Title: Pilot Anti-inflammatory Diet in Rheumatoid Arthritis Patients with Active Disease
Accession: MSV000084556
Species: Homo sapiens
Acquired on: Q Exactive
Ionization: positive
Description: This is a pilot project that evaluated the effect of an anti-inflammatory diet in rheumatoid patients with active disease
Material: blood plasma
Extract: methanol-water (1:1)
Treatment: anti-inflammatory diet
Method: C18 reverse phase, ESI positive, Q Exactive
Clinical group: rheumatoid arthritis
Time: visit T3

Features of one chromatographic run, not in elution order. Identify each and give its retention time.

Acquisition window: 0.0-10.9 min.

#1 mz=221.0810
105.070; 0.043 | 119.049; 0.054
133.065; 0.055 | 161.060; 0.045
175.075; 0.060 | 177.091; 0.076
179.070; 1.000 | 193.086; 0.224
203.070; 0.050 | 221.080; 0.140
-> Ion formula C12H13O4+; adduct and structure open. Retention time: 2.8 min.
Assigned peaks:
  221.080 C12H13O4+ (precursor)
  203.070 C12H11O3+
  193.086 C11H13O3+
  179.070 C10H11O3+
  177.091 C11H13O2+
  175.075 C11H11O2+
  161.060 C10H9O2+
  133.065 C9H9O+
  119.049 C8H7O+
  105.070 C8H9+

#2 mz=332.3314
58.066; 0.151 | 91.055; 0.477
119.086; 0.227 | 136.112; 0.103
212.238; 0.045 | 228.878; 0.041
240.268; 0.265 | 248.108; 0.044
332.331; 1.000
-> Ion formula probably C23H42N+. Retention time: 5.7 min.
Assigned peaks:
  332.331 C23H42N+ (precursor)
  240.268 C16H34N+
  212.238 C14H30N+
  136.112 C9H14N+
  119.086 C9H11+
  91.055 C7H7+
  58.066 C3H8N+

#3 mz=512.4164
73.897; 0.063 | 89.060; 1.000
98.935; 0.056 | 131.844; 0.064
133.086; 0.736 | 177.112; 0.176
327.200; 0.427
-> Ion C26H58NO8+, likely [M+NH4]+ of C26H54O8; structure open. Retention time: 5.8 min.
Chance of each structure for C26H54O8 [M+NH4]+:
  Dodecylheptaglycol, CCCCCCCCCCCCOCCOCCOCCOCCOCCOCCOCCO 30%
  CCCCCCCCCCC(C)OCCOCCOCCOCCOCCOCCOCCO (in silico) 5%
  something else 65%
Assigned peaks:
  177.112 C8H17O4+
  133.086 C6H13O3+
  89.060 C4H9O2+

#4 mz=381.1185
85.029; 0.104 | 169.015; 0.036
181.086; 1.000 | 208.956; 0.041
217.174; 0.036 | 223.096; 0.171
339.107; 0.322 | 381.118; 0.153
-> Precursor ion composition C18H21O9+; no structure assigned. Retention time: 3.4 min.
Assigned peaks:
  381.118 C18H21O9+ (precursor)
  339.107 C16H19O8+
  223.096 C12H15O4+
  181.086 C10H13O3+
  85.029 C4H5O2+

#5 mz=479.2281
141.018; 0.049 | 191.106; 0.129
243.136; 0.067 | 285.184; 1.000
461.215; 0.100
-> Ion formula C25H35O9+; adduct and structure open. Retention time: 3.5 min.
Chance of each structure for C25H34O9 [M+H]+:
  4-methoxy-17beta-estradiol 3-O-(beta-glucuronate), COc1c(OC2OC(C(=O)O)C(O)C(O)C2O)ccc2c1CCC1C2CCC2(C)C(O)CCC12 22%
  2-methoxy-17beta-estradiol 3-O-(beta-glucuronate), COc1cc2c(cc1OC1OC(C(=O)O)C(O)C(O)C1O)CCC1C2CCC2(C)C(O)CCC12 4%
  something else 74%
Assigned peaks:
  285.184 C19H25O2+
  191.106 C12H15O2+
  141.018 C6H5O4+

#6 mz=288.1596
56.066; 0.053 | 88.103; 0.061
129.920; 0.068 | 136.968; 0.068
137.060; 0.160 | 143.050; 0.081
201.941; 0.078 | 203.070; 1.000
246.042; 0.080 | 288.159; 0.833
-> Ion formula C17H22NO3+; adduct and structure open. Retention time: 3.3 min.
Assigned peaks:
  288.159 C17H22NO3+ (precursor)
  203.070 C12H11O3+
  143.050 C10H7O+
  137.060 C8H9O2+

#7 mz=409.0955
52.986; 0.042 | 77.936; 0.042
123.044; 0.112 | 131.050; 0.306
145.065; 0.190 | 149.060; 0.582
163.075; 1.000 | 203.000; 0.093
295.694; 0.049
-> Ion formula C19H21O8S+; adduct and structure open. Likely class: Diarylheptanoids. Retention time: 2.7 min.
Assigned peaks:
  203.000 C7H7O5S+
  163.075 C10H11O2+
  149.060 C9H9O2+
  145.065 C10H9O+
  131.050 C9H7O+
  123.044 C7H7O2+

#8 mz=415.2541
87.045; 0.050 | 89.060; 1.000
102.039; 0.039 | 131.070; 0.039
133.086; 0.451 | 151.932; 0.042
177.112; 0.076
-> [M+H]+ of C18H38O10: Nonaethylene glycol, OCCOCCOCCOCCOCCOCCOCCOCCOCCO. Retention time: 2.5 min.
Chance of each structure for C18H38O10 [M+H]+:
  Nonaethylene glycol, OCCOCCOCCOCCOCCOCCOCCOCCOCCO 92%
  something else 8%
Assigned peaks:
  177.112 C8H17O4+ from *CCOCCOCCOCCO
  133.086 C6H13O3+ from *CCOCCOCCO
  89.060 C4H9O2+ from *CCOCCO
  87.045 C4H7O2+

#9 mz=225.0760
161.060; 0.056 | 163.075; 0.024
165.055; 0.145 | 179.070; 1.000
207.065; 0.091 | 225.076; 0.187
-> Ion C11H13O5+, likely [M+H]+ of C11H12O5; structure open. Retention time: 2.5 min.
Assigned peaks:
  225.076 C11H13O5+ (precursor)
  207.065 C11H11O4+
  179.070 C10H11O3+
  165.055 C9H9O3+
  161.060 C10H9O2+

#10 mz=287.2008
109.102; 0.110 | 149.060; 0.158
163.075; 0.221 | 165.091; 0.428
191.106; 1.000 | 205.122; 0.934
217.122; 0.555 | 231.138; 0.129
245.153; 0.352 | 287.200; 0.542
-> Ion formula C19H27O2+; adduct and structure open. Likely class: Prenol lipids. Retention time: 4.4 min.
Assigned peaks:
  287.200 C19H27O2+ (precursor)
  245.153 C16H21O2+
  231.138 C15H19O2+
  217.122 C14H17O2+
  205.122 C13H17O2+
  191.106 C12H15O2+
  165.091 C10H13O2+
  163.075 C10H11O2+
  149.060 C9H9O2+
  109.102 C8H13+

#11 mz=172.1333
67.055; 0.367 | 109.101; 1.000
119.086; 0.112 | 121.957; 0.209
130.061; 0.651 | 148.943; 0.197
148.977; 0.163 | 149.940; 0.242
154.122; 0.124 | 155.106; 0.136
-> Ion C9H18NO2+, likely [M+NH4]+ of C9H14O2; structure open. Retention time: 5.9 min.
Assigned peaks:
  155.106 C9H15O2+
  154.122 C9H16NO+
  119.086 C9H11+
  109.101 C8H13+
  67.055 C5H7+

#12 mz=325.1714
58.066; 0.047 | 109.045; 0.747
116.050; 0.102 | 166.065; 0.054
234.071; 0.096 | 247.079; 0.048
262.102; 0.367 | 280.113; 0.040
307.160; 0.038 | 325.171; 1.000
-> Citalopram, C20H21FN2O, [M+H]+, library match (level 2). SMILES C(CCN(C)C)C1(c2ccc(F)cc2)OCc2cc(C#N)ccc21. (Benzenoids > Benzene and substituted derivatives). Retention time: 3.4 min.
Assigned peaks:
  325.171 C20H22FN2O+ (precursor)
  307.160 C20H20FN2+
  280.113 C18H15FNO+
  262.102 C18H13FN+
  166.065 C12H8N+
  116.050 C8H6N+
  109.045 C7H6F+ fluorobenzyl
  58.066 C3H8N+ dimethyliminium

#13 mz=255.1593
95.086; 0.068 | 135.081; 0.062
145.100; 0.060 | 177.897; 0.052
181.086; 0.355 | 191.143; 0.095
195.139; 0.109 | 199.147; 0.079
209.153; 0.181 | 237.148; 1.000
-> Ion C14H23O4+, likely [M+H]+ of C14H22O4; structure open. Retention time: 4.0 min.
Assigned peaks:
  237.148 C14H21O3+
  209.153 C13H21O2+
  195.139 C12H19O2+
  191.143 C13H19O+
  181.086 C10H13O3+
  145.100 C11H13+
  135.081 C9H11O+
  95.086 C7H11+

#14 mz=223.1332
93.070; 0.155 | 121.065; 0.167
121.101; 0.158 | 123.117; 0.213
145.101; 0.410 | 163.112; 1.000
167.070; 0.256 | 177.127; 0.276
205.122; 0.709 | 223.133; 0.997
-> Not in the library, but it fragments like Terrecyclic Acid (C=C1C(=O)CC2C3CCC(C(=O)O)C12CC3(C)C) offset by -26.0157 = -C2H2. That gives C13H18O3 ([M+H]+). The formula is firmer than the structure. Retention time: 3.6 min.
Assigned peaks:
  223.133 C13H19O3+ (precursor)
  205.122 C13H17O2+
  177.127 C12H17O+
  167.070 C9H11O3+
  163.112 C11H15O+
  145.101 C11H13+
  121.101 C9H13+
  121.065 C8H9O+
  93.070 C7H9+

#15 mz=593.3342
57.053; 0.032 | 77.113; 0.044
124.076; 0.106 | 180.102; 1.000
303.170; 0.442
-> Ion formula C33H45N4O6+; adduct and structure open. Retention time: 4.4 min.
Assigned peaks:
  303.170 C17H23N2O3+
  180.102 C10H14NO2+
  124.076 C7H10NO+

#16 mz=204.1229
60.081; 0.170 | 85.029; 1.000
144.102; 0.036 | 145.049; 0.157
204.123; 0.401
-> Ion formula C9H18NO4+; adduct and structure open. Likely class: Carboxylic acids and derivatives. Retention time: 0.4 min.
Assigned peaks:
  204.123 C9H18NO4+ (precursor)
  145.049 C6H9O4+
  85.029 C4H5O2+
  60.081 C3H10N+

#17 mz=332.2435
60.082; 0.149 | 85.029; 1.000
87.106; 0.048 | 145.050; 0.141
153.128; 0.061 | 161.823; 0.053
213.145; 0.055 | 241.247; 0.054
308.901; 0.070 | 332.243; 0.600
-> [M+H]+ of CAR 10:0;O, C17H33NO5 (rule-based lipid annotation). Retention time: 3.4 min.
Assigned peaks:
  332.243 C17H34NO5+ (precursor)
  153.128 C10H17O+
  145.050 C6H9O4+
  85.029 C4H5O2+
  60.082 C3H10N+

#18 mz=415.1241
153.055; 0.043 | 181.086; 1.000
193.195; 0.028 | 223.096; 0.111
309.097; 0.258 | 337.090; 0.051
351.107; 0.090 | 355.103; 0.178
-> Ion formula probably C18H23O11+. Retention time: 3.3 min.
Assigned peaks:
  355.103 C16H19O9+
  351.107 C17H19O8+
  309.097 C15H17O7+
  223.096 C12H15O4+
  181.086 C10H13O3+
  153.055 C8H9O3+

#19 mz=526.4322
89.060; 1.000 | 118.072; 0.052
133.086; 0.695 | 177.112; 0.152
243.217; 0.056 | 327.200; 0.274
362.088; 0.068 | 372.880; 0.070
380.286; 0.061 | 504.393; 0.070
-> Ion C27H60NO8+, likely [M+NH4]+ of C27H56O8; structure open. Likely class: Organooxygen compounds. Retention time: 6.1 min.
Chance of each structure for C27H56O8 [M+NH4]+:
  CCCCCCCCCCCCCOCCOCCOCCOCCOCCOCCOCCO 19%
  CCCCCCCCCCCC(C)OCCOCCOCCOCCOCCOCCOCCO (in silico) 10%
  something else 71%

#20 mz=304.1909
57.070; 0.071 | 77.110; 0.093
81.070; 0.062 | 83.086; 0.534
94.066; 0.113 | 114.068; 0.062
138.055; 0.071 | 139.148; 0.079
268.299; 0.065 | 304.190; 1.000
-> Ion formula C18H26NO3+; adduct and structure open. Retention time: 4.9 min.
Assigned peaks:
  304.190 C18H26NO3+ (precursor)
  139.148 C10H19+
  138.055 C7H8NO2+
  94.066 C6H8N+
  83.086 C6H11+
  81.070 C6H9+
  57.070 C4H9+

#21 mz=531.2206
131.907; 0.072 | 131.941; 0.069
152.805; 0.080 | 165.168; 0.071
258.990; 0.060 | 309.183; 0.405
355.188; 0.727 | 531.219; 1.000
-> Ion formula C26H36NaO10+; adduct and structure open. Retention time: 4.4 min.
Assigned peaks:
  531.219 C26H36NaO10+ (precursor)
  355.188 C20H28NaO4+
  309.183 C19H26NaO2+

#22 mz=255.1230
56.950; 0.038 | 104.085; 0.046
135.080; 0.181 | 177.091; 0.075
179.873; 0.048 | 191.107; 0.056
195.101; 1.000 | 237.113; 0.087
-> Ion C13H19O5+, likely [M+H]+ of C13H18O5; structure open. Retention time: 3.6 min.
Chance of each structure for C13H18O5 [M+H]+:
  3,4-dimethyl-5-carboxyethyl-2-furanbutanoic acid, Cc1c(CCCC(=O)O)oc(CCC(=O)O)c1C 49%
  4-methyl-5-carboxyethyl-2-furanpentanoic acid, Cc1cc(CCCCC(=O)O)oc1CCC(=O)O 11%
  something else 40%
Assigned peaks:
  237.113 C13H17O4+
  195.101 C11H15O3+
  191.107 C12H15O2+
  177.091 C11H13O2+
  135.080 C9H11O+

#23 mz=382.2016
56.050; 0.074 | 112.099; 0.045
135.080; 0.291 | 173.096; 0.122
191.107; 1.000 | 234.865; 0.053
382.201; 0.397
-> Ion formula C23H28NO4+; adduct and structure open. Retention time: 5.1 min.
Assigned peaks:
  382.201 C23H28NO4+ (precursor)
  191.107 C12H15O2+
  173.096 C12H13O+
  135.080 C9H11O+
  56.050 C3H6N+

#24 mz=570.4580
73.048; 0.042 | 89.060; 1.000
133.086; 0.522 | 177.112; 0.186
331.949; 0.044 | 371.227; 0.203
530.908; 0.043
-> Ion C29H64NO9+, likely [M+NH4]+ of C29H60O9; structure open. Retention time: 6.0 min.
Chance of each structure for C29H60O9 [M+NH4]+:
  CCCCCCCCCCCC(C)OCCOCCOCCOCCOCCOCCOCCOCCO 26%
  CCCCCCCCCCCCCOCCOCCOCCOCCOCCOCCOCCOCCO 14%
  CCCCCCCCCCC(CC)OCCOCCOCCOCCOCCOCCOCCOCCO (in silico) 4%
  CCCCCCC(CCCCCC)OCCOCCOCCOCCOCCOCCOCCOCCO (in silico) 3%
  something else 53%
Assigned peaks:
  371.227 C16H35O9+
  177.112 C8H17O4+
  133.086 C6H13O3+
  89.060 C4H9O2+

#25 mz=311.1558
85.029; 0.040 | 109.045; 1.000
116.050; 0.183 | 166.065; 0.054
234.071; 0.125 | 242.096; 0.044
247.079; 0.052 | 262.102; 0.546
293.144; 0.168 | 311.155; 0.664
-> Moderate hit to N-desmethyl-citalopram, CNCCCC1(c2ccc(F)cc2)OCc2cc(C#N)ccc21; C19H19FN2O as [M+H]+. The formula is firmer than the structure. Retention time: 3.4 min.
Assigned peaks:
  311.155 C19H20FN2O+ (precursor)
  293.144 C19H18FN2+
  262.102 C18H13FN+
  234.071 C16H9FN+
  109.045 C7H6F+

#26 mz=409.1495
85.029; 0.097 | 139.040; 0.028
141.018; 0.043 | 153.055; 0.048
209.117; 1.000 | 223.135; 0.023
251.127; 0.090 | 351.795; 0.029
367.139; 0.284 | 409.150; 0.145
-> Best formula C20H24O9 as [M+H]+; not identified further. Retention time: 3.9 min.
Assigned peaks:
  409.150 C20H25O9+ (precursor)
  367.139 C18H23O8+
  251.127 C14H19O4+
  209.117 C12H17O3+
  153.055 C8H9O3+
  141.018 C6H5O4+
  85.029 C4H5O2+

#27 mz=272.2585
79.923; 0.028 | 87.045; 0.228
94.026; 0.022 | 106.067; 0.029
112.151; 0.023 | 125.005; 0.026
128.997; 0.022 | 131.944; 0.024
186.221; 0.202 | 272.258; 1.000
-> Ion C16H34NO2+, likely [M+H]+ of C16H33NO2; structure open. Retention time: 3.9 min.
Chance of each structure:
  4-(dodecylamino)butanoic acid, CCCCCCCCCCCCNCCCC(=O)O as [M+H]+ 13%
  3-carboxypropyl-decyl-dimethylazanium, CCCCCCCCCC[N+](C)(C)CCCC(=O)O as [M]+ 5%
  something else 82%
Assigned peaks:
  272.258 C16H34NO2+ (precursor)
  186.221 C12H28N+
  87.045 C4H7O2+

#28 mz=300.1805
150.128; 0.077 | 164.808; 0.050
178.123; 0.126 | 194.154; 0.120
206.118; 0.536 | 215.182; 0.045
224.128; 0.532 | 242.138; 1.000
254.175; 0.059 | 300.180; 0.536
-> Ion formula C15H26NO5+; adduct and structure open. Retention time: 2.4 min.
Assigned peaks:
  300.180 C15H26NO5+ (precursor)
  254.175 C14H24NO3+
  242.138 C12H20NO4+
  224.128 C12H18NO3+
  206.118 C12H16NO2+
  194.154 C12H20NO+
  178.123 C11H16NO+
  150.128 C10H16N+

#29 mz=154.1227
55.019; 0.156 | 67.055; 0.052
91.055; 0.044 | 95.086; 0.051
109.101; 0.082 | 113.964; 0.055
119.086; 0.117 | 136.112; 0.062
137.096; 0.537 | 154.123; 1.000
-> Ion formula C9H16NO+; adduct and structure open. Retention time: 0.9 min.
Assigned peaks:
  154.123 C9H16NO+ (precursor)
  137.096 C9H13O+
  136.112 C9H14N+
  119.086 C9H11+
  109.101 C8H13+
  95.086 C7H11+
  91.055 C7H7+
  67.055 C5H7+
  55.019 C3H3O+

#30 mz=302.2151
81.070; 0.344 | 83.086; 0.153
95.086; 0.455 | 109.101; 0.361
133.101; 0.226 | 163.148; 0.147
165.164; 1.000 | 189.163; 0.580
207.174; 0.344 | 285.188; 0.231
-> Ion formula probably C16H32NO2S+. Retention time: 4.4 min.
Assigned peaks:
  285.188 C16H29O2S+
  207.174 C14H23O+
  189.163 C14H21+
  165.164 C12H21+
  163.148 C12H19+
  133.101 C10H13+
  109.101 C8H13+
  95.086 C7H11+
  83.086 C6H11+
  81.070 C6H9+

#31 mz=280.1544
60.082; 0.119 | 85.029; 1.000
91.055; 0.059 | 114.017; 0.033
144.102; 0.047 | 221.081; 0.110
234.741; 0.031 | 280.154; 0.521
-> Phenylacetyl-carnitine, C15H22NO4, [M]+, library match (level 2). SMILES C[N+](C)(C)CC(CC(=O)O)OC(=O)Cc1ccccc1 Stereochemistry is not determined. Retention time: 2.1 min.
Assigned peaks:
  280.154 C15H22NO4+ (precursor)
  221.081 C12H13O4+ from *CC(CC(=O)O)OC(=O)Cc1ccccc1
  144.102 C7H14NO2+
  91.055 C7H7+ benzyl/tropylium
  85.029 C4H5O2+ acylcarnitine marker
  60.082 C3H10N+ protonated trimethylamine

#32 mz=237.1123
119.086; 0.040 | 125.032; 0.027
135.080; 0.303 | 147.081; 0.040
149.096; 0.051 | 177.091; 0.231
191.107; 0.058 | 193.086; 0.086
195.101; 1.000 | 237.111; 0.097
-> Ion C13H17O4+, likely [M+H]+ of C13H16O4; structure open. Retention time: 3.6 min.
Assigned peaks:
  237.111 C13H17O4+ (precursor)
  195.101 C11H15O3+
  193.086 C11H13O3+
  191.107 C12H15O2+
  177.091 C11H13O2+
  149.096 C10H13O+
  147.081 C10H11O+
  135.080 C9H11O+

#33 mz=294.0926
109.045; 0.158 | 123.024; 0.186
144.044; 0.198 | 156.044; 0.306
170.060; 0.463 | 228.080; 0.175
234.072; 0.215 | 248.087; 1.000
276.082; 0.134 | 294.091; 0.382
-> Ion C18H13FNO2+, likely [M+H]+ of C18H12FNO2; structure open. Retention time: 4.2 min.
Chance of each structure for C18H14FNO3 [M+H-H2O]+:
  Citalopram propionic acid, N#Cc1ccc2c(c1)COC2(CCC(=O)O)c1ccc(F)cc1 11%
  something else 89%
Assigned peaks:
  294.091 C18H13FNO2+ (precursor)
  276.082 C18H11FNO+
  248.087 C17H11FN+
  234.072 C16H9FN+
  228.080 C17H10N+
  170.060 C11H8NO+
  156.044 C10H6NO+
  144.044 C9H6NO+
  109.045 C7H6F+

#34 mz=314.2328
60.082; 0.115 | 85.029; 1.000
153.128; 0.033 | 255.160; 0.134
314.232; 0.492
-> Ion formula C17H32NO4+; adduct and structure open. Likely class: Fatty Acyls. Retention time: 3.8 min.
Assigned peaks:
  314.232 C17H32NO4+ (precursor)
  255.160 C14H23O4+
  85.029 C4H5O2+
  60.082 C3H10N+

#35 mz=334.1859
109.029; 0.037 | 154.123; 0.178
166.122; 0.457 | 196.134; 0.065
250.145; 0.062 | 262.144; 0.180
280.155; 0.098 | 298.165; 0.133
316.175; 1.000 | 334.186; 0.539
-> Ion C15H28NO7+, likely [M+H]+ of C15H27NO7; structure open. Retention time: 0.9 min.
Assigned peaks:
  334.186 C15H28NO7+ (precursor)
  316.175 C15H26NO6+
  298.165 C15H24NO5+
  280.155 C15H22NO4+
  262.144 C15H20NO3+
  250.145 C14H20NO3+
  196.134 C11H18NO2+
  166.122 C10H16NO+
  154.123 C9H16NO+
